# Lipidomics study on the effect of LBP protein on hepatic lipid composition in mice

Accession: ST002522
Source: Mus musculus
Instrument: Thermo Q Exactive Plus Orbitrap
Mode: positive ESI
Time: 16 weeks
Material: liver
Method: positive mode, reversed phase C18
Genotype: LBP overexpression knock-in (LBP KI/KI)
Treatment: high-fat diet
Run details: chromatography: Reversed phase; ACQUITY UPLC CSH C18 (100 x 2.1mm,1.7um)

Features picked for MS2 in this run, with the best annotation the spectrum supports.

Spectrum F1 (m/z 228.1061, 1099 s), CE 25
strong (>30%): 228.106 [C11H18NO2S+ precursor]
medium (5-30%): 186.059 [C8H12NO2S+ (C3H6 lost)]
weak (<5%): 95.086 [C7H11+] 97.102 [C7H13+] 106.066 [C7H8N+] 109.102 [C8H13+] 147.117 [C11H15+ (H3NO2S lost)] 175.149 185.051 193.159
Interpretation: Best formula C11H17NO2S as [M+H]+; not identified further.

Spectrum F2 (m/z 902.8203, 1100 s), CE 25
strong (>30%): 603.537
medium (5-30%): 81.071 [C6H9+] 95.086 [C7H11+] 265.254 [C18H33O+] 601.520 605.553
weak (<5%): 109.102 [C8H13+] 121.102 602.521 629.552
Interpretation: [M+NH4]+ of TG 54:3, C57H104O6 (rule-based lipid annotation).

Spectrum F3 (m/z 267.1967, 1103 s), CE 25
strong (>30%): 95.086 [C7H11+] 249.186 [C16H25O2+ (H2O lost)] 267.197 [C16H27O3+ precursor]
medium (5-30%): 81.071 [C6H9+] 109.102 [C8H13+] 121.102 [C9H13+] 133.102 [C10H13+] 151.112 [C10H15O+] 221.191 [C15H25O+ (CH2O2 lost)] 239.201
Interpretation: Ion formula C16H27O3+; adduct and structure open. Estimated probability 1.00.

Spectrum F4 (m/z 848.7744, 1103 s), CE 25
strong (>30%): 549.490 [C35H65O4+] 575.505 577.521
medium (5-30%): 81.071 [C6H9+] 83.087 [C6H11+] 95.086 [C7H11+] 97.102 [C7H13+] 109.102 [C8H13+] 239.238 [C16H31O+] 551.506 [C35H67O4+]
Interpretation: [M+NH4]+ of TG 50:2, C53H98O6 (rule-based lipid annotation).

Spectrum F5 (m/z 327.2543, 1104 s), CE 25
strong (>30%): 95.086 [C7H11+] 327.254 [C19H35O4+ precursor]
medium (5-30%): 81.071 [C6H9+] 83.086 [C6H11+] 97.102 [C7H13+] 98.985 109.102 [C8H13+] 217.196 [C16H25+] 235.207 [C16H27O+ (C3H8O3 lost)] 271.228 [C16H31O3+ (C3H4O lost)]
Interpretation: Ion formula C19H35O4+; adduct and structure open. Estimated probability 0.99.
